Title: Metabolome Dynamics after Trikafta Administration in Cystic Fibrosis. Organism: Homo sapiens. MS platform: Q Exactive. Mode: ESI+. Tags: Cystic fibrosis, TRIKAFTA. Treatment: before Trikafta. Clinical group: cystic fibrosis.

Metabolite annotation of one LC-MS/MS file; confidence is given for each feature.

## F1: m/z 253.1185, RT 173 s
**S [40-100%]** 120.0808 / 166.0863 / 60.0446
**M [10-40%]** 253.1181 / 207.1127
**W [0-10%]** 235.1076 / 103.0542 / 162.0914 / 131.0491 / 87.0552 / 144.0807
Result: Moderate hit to Ser-phe, NC(CO)C(=O)NC(Cc1ccccc1)C(=O)O; C12H16N2O4 as [M+H]+. The formula is firmer than the structure. Compound class: Carboxylic acids and derivatives.
Peak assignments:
  253.1181: C12H17N2O4+ precursor
  235.1076: C12H15N2O3+ (loss of H2O)
  207.1127: C11H15N2O2+ (loss of CH2O2)
  166.0863: C9H12NO2+ (loss of C3H5NO2)
  162.0914: C10H12NO+ (loss of C2H5NO3)
  144.0807: C10H10N+ (loss of C2H7NO4)
  131.0491: C9H7O+ (loss of C3H10N2O3)
  120.0808: C8H10N+ (loss of C4H7NO4)
  87.0552: C3H7N2O+ (loss of C9H10O3)
  60.0446: C2H6NO+ (loss of C10H11NO3)

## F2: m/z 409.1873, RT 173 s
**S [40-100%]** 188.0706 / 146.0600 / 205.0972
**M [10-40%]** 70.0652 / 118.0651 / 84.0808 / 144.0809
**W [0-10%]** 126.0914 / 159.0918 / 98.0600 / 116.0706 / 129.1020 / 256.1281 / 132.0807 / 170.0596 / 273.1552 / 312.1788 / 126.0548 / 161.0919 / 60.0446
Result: Composition C22H25N4O4+; not identified further. Class: Indoles and derivatives.
Peak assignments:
  205.0972: C11H13N2O2+
  188.0706: C11H10NO2+
  170.0596: C11H8NO+
  159.0918: C10H11N2+
  146.0600: C9H8NO+
  144.0809: C10H10N+
  132.0807: C9H10N+
  129.1020: C6H13N2O+
  126.0914: C7H12NO+
  118.0651: C8H8N+
  116.0706: C5H10NO2+
  98.0600: C5H8NO+
  84.0808: C5H10N+
  70.0652: C4H8N+
Structure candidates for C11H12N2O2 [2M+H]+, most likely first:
  Tryptophan, NC(Cc1c[nH]c2ccccc12)C(=O)O 30%
  something else 70%

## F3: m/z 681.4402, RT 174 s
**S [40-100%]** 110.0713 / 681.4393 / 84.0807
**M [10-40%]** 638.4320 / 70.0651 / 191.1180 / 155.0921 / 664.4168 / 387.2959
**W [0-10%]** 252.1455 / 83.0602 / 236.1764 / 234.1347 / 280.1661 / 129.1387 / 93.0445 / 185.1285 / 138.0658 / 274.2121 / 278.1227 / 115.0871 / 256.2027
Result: Ion C31H57N10O7+, likely [M+H]+ of C31H56N10O7; structure open. Class: Carboxylic acids and derivatives.
Peak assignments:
  681.4393: C31H57N10O7+ precursor
  664.4168: C31H54N9O7+ (loss of NH3)
  387.2959: C19H39N4O4+
  280.1661: C14H22N3O3+
  278.1227: C11H20NO7+
  274.2121: C13H28N3O3+
  252.1455: C11H18N5O2+
  236.1764: C13H22N3O+
  234.1347: C11H16N5O+
  191.1180: C11H15N2O+
  185.1285: C9H17N2O2+
  155.0921: C6H11N4O+
  138.0658: C6H8N3O+
  129.1387: C7H17N2+
  115.0871: C5H11N2O+
  110.0713: C5H8N3+
  93.0445: C5H5N2+
  84.0807: C5H10N+
  83.0602: C4H7N2+
  70.0651: C4H8N+

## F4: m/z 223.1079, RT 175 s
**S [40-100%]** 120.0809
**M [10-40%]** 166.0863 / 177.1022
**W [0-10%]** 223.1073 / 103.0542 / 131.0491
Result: Putatively Glycyl-L-phenylalanine (C11H14N2O3, [M+H]+): NCC(=O)NC(Cc1ccccc1)C(=O)O. Class: Organic acids and derivatives > Carboxylic acids and derivatives.
Peak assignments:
  223.1073: C11H15N2O3+ precursor
  177.1022: C10H13N2O+ (loss of CH2O2)
  166.0863: C9H12NO2+ (*NC(Cc1ccccc1)C(=O)O)
  131.0491: C9H7O+ (loss of C2H8N2O2)
  120.0809: C8H10N+ phenylalanine immonium
  103.0542: C8H7+ (loss of C3H8N2O3)

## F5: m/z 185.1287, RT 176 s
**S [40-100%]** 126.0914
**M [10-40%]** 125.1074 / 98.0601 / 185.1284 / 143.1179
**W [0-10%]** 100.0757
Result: Composition C9H17N2O2+; not identified further. Class: Pyrrolidines.
Peak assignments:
  185.1284: C9H17N2O2+ precursor
  143.1179: C7H15N2O+ (loss of C2H2O)
  126.0914: C7H12NO+ (loss of C2H5NO)
  125.1074: C7H13N2+ (loss of C2H4O2)
  100.0757: C5H10NO+ (loss of C4H7NO)
  98.0601: C5H8NO+ (loss of C4H9NO)

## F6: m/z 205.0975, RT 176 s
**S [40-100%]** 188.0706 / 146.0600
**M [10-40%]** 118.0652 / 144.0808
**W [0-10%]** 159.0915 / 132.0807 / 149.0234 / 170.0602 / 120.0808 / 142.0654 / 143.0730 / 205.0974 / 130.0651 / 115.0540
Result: Level 2: Tryptophan | C11H12N2O2 | [M+H]+ | NC(Cc1c[nH]c2ccccc12)C(=O)O. Compound class: Organoheterocyclic compounds / Indoles and derivatives.
Peak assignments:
  205.0974: C11H13N2O2+ precursor
  188.0706: C11H10NO2+ (loss of NH3)
  170.0602: C11H8NO+ (loss of H2O + NH3)
  159.0915: C10H11N2+ tryptophan immonium
  146.0600: C9H8NO+ (loss of C2H5NO)
  144.0808: C10H10N+ (loss of CH3NO2)
  142.0654: C10H8N+ (loss of CH5NO2)
  132.0807: C9H10N+ (*Cc1c[nH]c2ccccc12)
  130.0651: C9H8N+ indolylmethyl (quinolinium)
  118.0652: C8H8N+ (*c1c[nH]c2ccccc12)
  115.0540: C9H7+ (loss of C2H6N2O2)

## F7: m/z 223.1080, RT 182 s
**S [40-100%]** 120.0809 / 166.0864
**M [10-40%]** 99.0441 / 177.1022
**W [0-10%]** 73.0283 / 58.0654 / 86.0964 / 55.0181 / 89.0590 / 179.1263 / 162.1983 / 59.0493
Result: [M+H]+ of C11H14N2O3: Glycyl-phenylalanine, NCC(=O)NC(Cc1ccccc1)C(=O)O, or an isomer much like it. Class: Carboxylic acids and derivatives.
Peak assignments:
  177.1022: C10H13N2O+ (loss of CH2O2)
  166.0864: C9H12NO2+ (loss of C2H3NO)
  120.0809: C8H10N+ (loss of C3H5NO3)
  99.0441: C5H7O2+ (loss of C6H8N2O)
  86.0964: C5H12N+ (loss of C6H3NO3)
  73.0283: C3H5O2+ (loss of C8H10N2O)
  58.0654: C3H8N+ (loss of C8H7NO3)
  55.0181: C3H3O+ (loss of C8H12N2O2)
Structure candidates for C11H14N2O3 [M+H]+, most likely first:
  Glycyl-phenylalanine, NCC(=O)NC(Cc1ccccc1)C(=O)O 91%
  something else 9%

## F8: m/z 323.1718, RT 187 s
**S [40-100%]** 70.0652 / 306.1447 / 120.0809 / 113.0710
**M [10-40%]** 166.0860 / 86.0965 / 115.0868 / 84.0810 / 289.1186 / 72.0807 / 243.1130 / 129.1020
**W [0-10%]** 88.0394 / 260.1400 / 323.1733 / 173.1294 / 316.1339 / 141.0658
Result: Ion C15H23N4O4+, likely [M+H]+ of C15H22N4O4; structure open. Class: Carboxylic acids and derivatives.
Peak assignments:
  323.1733: C15H23N4O4+ precursor
  306.1447: C15H20N3O4+ (loss of NH3)
  260.1400: C14H18N3O2+ (loss of CH5NO2)
  243.1130: C14H15N2O2+ (loss of CH8N2O2)
  173.1294: C8H17N2O2+ (loss of C7H6N2O2)
  166.0860: C9H12NO2+ (loss of C6H11N3O2)
  141.0658: C6H9N2O2+ (loss of C9H14N2O2)
  129.1020: C6H13N2O+ (loss of C9H10N2O3)
  120.0809: C8H10N+
  115.0868: C5H11N2O+
  113.0710: C5H9N2O+
  88.0394: C3H6NO2+
  86.0965: C5H12N+
  84.0810: C5H10N+
  72.0807: C4H10N+
  70.0652: C4H8N+
Structure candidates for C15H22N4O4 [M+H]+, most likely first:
  NC(=O)NCCCC(N)C(=O)NC(Cc1ccccc1)C(=O)O (in silico) 21%
  something else 79%

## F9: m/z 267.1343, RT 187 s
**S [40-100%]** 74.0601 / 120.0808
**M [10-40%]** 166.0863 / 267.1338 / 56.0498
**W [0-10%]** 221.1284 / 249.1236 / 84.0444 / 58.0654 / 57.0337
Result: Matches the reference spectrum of H-Thr-Phe-OH. Formula C13H18N2O4, ion [M+H]+, structure CC(O)C(N)C(=O)NC(Cc1ccccc1)C(=O)O. Class: Organic acids and derivatives / Carboxylic acids and derivatives.
Peak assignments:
  267.1338: C13H19N2O4+ precursor
  249.1236: C13H17N2O3+ (loss of H2O)
  221.1284: C12H17N2O2+ (loss of CH2O2)
  166.0863: C9H12NO2+ (*NC(Cc1ccccc1)C(=O)O)
  120.0808: C8H10N+ phenylalanine immonium
  84.0444: C4H6NO+ (loss of C9H13NO3)
  74.0601: C3H8NO+ (loss of C10H11NO3)
  58.0654: C3H8N+
  57.0337: C3H5O+
  56.0498: C3H6N+

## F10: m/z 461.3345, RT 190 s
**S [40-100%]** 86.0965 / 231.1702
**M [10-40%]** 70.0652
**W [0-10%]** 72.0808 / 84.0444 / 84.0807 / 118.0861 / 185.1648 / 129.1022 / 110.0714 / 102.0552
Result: Composition C22H45N4O6+; not identified further. Class: Carboxylic acids and derivatives.
Peak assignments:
  231.1702: C11H23N2O3+
  86.0965: C5H12N+
  84.0807: C5H10N+
  84.0444: C4H6NO+
  72.0808: C4H10N+
  70.0652: C4H8N+
Structure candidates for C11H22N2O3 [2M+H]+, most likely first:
  H-Ile-Val-OH, CCC(C)C(N)C(=O)NC(C(=O)O)C(C)C 30%
  Leucylvaline, CC(C)CC(N)C(=O)NC(C(=O)O)C(C)C 12%
  something else 58%

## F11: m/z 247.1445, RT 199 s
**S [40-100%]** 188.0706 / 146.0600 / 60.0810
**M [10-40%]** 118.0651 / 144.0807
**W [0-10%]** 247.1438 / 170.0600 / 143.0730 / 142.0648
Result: C14H18N2O2, seen as [M+H]+. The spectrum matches Hypaphorine, C[N+](C)(C)C(Cc1c[nH]c2ccccc12)C(=O)[O-] (MSI level 2). Class: Organic acids and derivatives / Carboxylic acids and derivatives.
Peak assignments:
  247.1438: C14H19N2O2+ precursor
  188.0706: C11H10NO2+ (loss of C3H9N)
  170.0600: C11H8NO+ (loss of C3H11NO)
  146.0600: C9H8NO+ (loss of C5H11NO)
  144.0807: C10H10N+ (loss of C4H9NO2)
  142.0648: C10H8N+ (loss of C4H11NO2)
  118.0651: C8H8N+ (*c1c[nH]c2ccccc12)
  60.0810: C3H10N+ protonated trimethylamine

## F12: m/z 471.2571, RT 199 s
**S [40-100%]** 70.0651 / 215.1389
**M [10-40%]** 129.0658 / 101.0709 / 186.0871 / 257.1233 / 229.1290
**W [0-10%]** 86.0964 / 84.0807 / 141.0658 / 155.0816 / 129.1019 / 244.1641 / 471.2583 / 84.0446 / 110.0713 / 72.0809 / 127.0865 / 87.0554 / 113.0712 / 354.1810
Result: Composition C20H35N6O7+; not identified further. Class: Polypeptides.
Peak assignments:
  471.2583: C20H35N6O7+ precursor
  229.1290: C9H17N4O3+
  215.1389: C10H19N2O3+
  186.0871: C7H12N3O3+
  155.0816: C7H11N2O2+
  141.0658: C6H9N2O2+
  129.1019: C6H13N2O+
  129.0658: C5H9N2O2+
  101.0709: C4H9N2O+
  86.0964: C5H12N+
  84.0807: C5H10N+
  70.0651: C4H8N+

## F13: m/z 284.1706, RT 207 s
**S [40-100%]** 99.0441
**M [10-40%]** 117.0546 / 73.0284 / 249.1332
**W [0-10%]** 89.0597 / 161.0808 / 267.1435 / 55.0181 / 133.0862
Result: Composition C11H26NO7+; not identified further.
Peak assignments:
  267.1435: C11H23O7+ (loss of NH3)
  249.1332: C11H21O6+ (loss of H2O + NH3)
  117.0546: C5H9O3+ (loss of C6H17NO4)
  99.0441: C5H7O2+ (loss of C6H19NO5)
  89.0597: C4H9O2+ (loss of C7H17NO5)
  73.0284: C3H5O2+
  55.0181: C3H3O+

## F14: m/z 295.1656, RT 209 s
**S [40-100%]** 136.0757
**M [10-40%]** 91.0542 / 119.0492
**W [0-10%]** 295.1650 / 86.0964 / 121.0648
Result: [M+H]+ of C15H22N2O4: H-Tyr-Leu-OH, CC(C)CC(NC(=O)C(N)Cc1ccc(O)cc1)C(=O)O, or an isomer much like it. Class: Carboxylic acids and derivatives.
Peak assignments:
  295.1650: C15H23N2O4+ precursor
  136.0757: C8H10NO+ (loss of C7H13NO3)
  119.0492: C8H7O+ (loss of C7H16N2O3)
  91.0542: C7H7+
  86.0964: C5H12N+
Structure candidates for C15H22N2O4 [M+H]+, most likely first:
  H-Tyr-Leu-OH, CC(C)CC(NC(=O)C(N)Cc1ccc(O)cc1)C(=O)O 40%
  H-Tyr-Ile-OH, CCC(C)C(NC(=O)C(N)Cc1ccc(O)cc1)C(=O)O 9%
  something else 51%

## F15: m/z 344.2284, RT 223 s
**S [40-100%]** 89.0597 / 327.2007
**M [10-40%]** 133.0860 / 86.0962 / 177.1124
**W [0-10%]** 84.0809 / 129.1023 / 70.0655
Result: heptaethylene glycol, OCCOCCOCCOCCOCCOCCOCCO; C14H30O8, [M+NH4]+. No standard was run. Class: Organooxygen compounds.
Peak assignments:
  327.2007: C14H31O8+ (loss of NH3)
  177.1124: C8H17O4+ (*CCOCCOCCOCCO)
  133.0860: C6H13O3+ (*CCOCCOCCO)
  89.0597: C4H9O2+ (*CCOCCO)
Structure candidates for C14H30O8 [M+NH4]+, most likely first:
  heptaethylene glycol, OCCOCCOCCOCCOCCOCCOCCO 93%
  something else 7%

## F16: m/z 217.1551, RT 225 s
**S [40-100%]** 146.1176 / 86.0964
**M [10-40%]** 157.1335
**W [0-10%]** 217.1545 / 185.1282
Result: Ion C10H21N2O3+, likely [M+H]+ of C10H20N2O3; structure open. Class: Carboxylic acids and derivatives.
Peak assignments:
  217.1545: C10H21N2O3+ precursor
  157.1335: C8H17N2O+ (loss of C2H4O2)
  146.1176: C7H16NO2+ (loss of C3H5NO)
  86.0964: C5H12N+ (loss of C5H9NO3)

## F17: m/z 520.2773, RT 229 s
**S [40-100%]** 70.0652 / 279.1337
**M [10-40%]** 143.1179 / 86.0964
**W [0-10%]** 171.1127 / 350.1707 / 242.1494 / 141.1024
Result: Ion C25H38N5O7+, likely [M+H]+ of C25H37N5O7; structure open. Class: Polypeptides.
Peak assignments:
  350.1707: C17H24N3O5+ (loss of C8H14N2O2)
  279.1337: C14H19N2O4+
  171.1127: C8H15N2O2+
  143.1179: C7H15N2O+
  86.0964: C5H12N+
  70.0652: C4H8N+

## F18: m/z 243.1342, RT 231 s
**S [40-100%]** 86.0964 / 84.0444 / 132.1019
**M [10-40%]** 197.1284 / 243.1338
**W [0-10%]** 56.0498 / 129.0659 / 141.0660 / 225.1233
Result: Composition C11H19N2O4+; not identified further. Class: Carboxylic acids and derivatives.
Peak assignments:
  243.1338: C11H19N2O4+ precursor
  197.1284: C10H17N2O2+ (loss of CH2O2)
  132.1019: C6H14NO2+ (loss of C5H5NO2)
  86.0964: C5H12N+ (loss of C6H7NO4)
  84.0444: C4H6NO+ (loss of C7H13NO3)

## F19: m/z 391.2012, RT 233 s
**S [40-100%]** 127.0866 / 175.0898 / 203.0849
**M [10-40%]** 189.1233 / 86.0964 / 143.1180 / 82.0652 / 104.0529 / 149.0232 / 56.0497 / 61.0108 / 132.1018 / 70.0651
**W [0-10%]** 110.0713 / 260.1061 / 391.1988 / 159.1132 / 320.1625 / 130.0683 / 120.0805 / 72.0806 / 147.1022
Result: Ion C16H31N4O5S+, likely [M+H]+ of C16H30N4O5S; structure open. Class: Polypeptides.
Peak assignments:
  391.1988: C16H31N4O5S+ precursor
  320.1625: C13H26N3O4S+ (loss of C3H5NO)
  260.1061: C10H18N3O3S+ (loss of C6H13NO2)
  189.1233: C8H17N2O3+
  175.0898: C7H15N2OS+
  159.1132: C7H15N2O2+
  149.0232: C8H5O3+
  147.1022: C7H15O3+
  143.1180: C7H15N2O+
  132.1018: C6H14NO2+
  130.0683: C6H12NS+
  127.0866: C6H11N2O+
  120.0805: C8H10N+
  110.0713: C5H8N3+
  104.0529: C4H10NS+
  86.0964: C5H12N+
  82.0652: C5H8N+
  72.0806: C4H10N+
  70.0651: C4H8N+
  61.0108: C2H5S+
  56.0497: C3H6N+

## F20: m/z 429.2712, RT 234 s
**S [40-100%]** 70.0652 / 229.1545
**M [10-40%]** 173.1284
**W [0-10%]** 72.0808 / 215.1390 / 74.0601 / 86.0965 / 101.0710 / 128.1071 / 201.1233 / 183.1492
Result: Ion C20H37N4O6+, likely [M+H]+ of C20H36N4O6; structure open.
Peak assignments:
  229.1545: C11H21N2O3+
  215.1390: C10H19N2O3+
  173.1284: C8H17N2O2+
  128.1071: C7H14NO+
  101.0710: C4H9N2O+
  86.0965: C5H12N+
  74.0601: C3H8NO+
  72.0808: C4H10N+
  70.0652: C4H8N+
Structure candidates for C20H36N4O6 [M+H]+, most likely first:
  CCC(C)C(NC(=O)C1CCCN1C(=O)C(NC(=O)C(N)C(C)O)C(C)C)C(=O)O (in silico) 9%
  CC(C)CC(NC(=O)C1CCCN1C(=O)C(NC(=O)C(N)C(C)O)C(C)C)C(=O)O (in silico) 3%
  something else 88%

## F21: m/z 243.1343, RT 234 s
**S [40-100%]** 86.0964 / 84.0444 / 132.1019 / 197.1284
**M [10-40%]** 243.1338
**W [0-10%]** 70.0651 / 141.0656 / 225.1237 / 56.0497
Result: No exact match. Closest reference: Pyroglutamylvaline, CC(C)C(NC(=O)C1CCC(=O)N1)C(=O)O ([M+H]+ 229.1183), shifted by +14.0157 (+CH2). Ion C11H19N2O4+, neutral C11H18N2O4. Probably one more CH2 (methylated form or homolog); the site is not known. The formula is firmer than the structure.
Peak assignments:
  243.1338: C11H19N2O4+ precursor
  225.1237: C11H17N2O3+ (loss of H2O)
  197.1284: C10H17N2O2+ (loss of CH2O2)
  132.1019: C6H14NO2+ (loss of C5H5NO2)
  86.0964: C5H12N+ (loss of C6H7NO4)
  84.0444: C4H6NO+ (loss of C7H13NO3)
  70.0651: C4H8N+ (loss of C7H11NO4)
  56.0497: C3H6N+ (loss of C8H13NO4)

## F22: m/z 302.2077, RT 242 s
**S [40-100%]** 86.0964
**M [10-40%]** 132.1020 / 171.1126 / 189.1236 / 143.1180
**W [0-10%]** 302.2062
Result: Ion C14H28N3O4+, likely [M+H]+ of C14H27N3O4; structure open.
Peak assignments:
  302.2062: C14H28N3O4+ precursor
  189.1236: C8H17N2O3+ (loss of C6H11NO)
  171.1126: C8H15N2O2+ (loss of C6H13NO2)
  143.1180: C7H15N2O+ (loss of C7H13NO3)
  132.1020: C6H14NO2+ (loss of C8H14N2O2)
  86.0964: C5H12N+
Structure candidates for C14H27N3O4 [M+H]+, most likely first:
  CC(C)CC(N)C(=O)NCC(=O)NC(CC(C)C)C(=O)O 13%
  Leu-Gly-Ile, CCC(C)C(NC(=O)CNC(=O)C(N)CC(C)C)C(=O)O 8%
  Ile-Gly-Leu, CCC(C)C(N)C(=O)NCC(=O)NC(CC(C)C)C(=O)O 7%
  Ile-Gly-Ile, CCC(C)C(N)C(=O)NCC(=O)NC(C(=O)O)C(C)CC 5%
  something else 67%

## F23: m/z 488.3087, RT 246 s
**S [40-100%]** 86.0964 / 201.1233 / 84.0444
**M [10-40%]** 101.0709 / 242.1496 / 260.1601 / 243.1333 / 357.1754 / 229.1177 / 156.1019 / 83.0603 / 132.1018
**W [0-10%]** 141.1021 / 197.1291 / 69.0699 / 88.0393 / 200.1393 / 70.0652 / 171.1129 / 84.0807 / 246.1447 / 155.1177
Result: Composition C22H42N5O7+; not identified further. This ion alone may not settle the call.
Peak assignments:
  357.1754: C15H25N4O6+ (loss of C7H17NO)
  260.1601: C11H22N3O4+
  246.1447: C10H20N3O4+
  243.1333: C11H19N2O4+
  242.1496: C11H20N3O3+
  229.1177: C10H17N2O4+
  201.1233: C9H17N2O3+
  200.1393: C9H18N3O2+
  197.1291: C10H17N2O2+
  171.1129: C8H15N2O2+
  156.1019: C8H14NO2+
  155.1177: C8H15N2O+
  141.1021: C7H13N2O+
  132.1018: C6H14NO2+
  101.0709: C4H9N2O+
  88.0393: C3H6NO2+
  86.0964: C5H12N+
  84.0807: C5H10N+
  84.0444: C4H6NO+
  83.0603: C4H7N2+
  70.0652: C4H8N+
  69.0699: C5H9+

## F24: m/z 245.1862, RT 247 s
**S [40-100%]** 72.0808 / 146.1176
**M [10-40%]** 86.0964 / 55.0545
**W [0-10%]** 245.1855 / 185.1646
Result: Ion C12H25N2O3+, likely [M+H]+ of C12H24N2O3; structure open. Class: Carboxylic acids and derivatives.
Peak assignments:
  245.1855: C12H25N2O3+ precursor
  146.1176: C7H16NO2+ (loss of C5H9NO)
  86.0964: C5H12N+ (loss of C7H13NO3)
  72.0808: C4H10N+ (loss of C8H15NO3)
  55.0545: C4H7+ (loss of C8H18N2O3)

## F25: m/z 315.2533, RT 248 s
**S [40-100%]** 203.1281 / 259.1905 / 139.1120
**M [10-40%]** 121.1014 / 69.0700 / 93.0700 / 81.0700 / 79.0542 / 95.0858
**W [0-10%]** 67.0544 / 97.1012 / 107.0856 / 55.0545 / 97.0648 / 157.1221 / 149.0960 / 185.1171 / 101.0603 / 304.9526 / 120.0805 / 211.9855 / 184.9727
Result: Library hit: Dibutyl sebacate; C18H34O4; [M+H]+; CCCCOC(=O)CCCCCCCCC(=O)OCCCC. Class: Lipids and lipid-like molecules > Fatty Acyls.
Peak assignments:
  259.1905: C14H27O4+ (*OC(=O)CCCCCCCCC(=O)OCCCC)
  203.1281: C10H19O4+ (loss of C8H16)
  185.1171: C10H17O3+ (loss of C8H18O)
  157.1221: C9H17O2+ (*CCCCC(=O)OCCCC)
  149.0960: C10H13O+ (loss of C8H22O3)
  139.1120: C9H15O+ (loss of C9H20O3)
  121.1014: C9H13+ (loss of C9H22O4)
  107.0856: C8H11+
  101.0603: C5H9O2+ (*C(=O)OCCCC)
  97.1012: C7H13+
  97.0648: C6H9O+
  95.0858: C7H11+
  93.0700: C7H9+
  81.0700: C6H9+
  79.0542: C6H7+
  69.0700: C5H9+
  67.0544: C5H7+
  55.0545: C4H7+
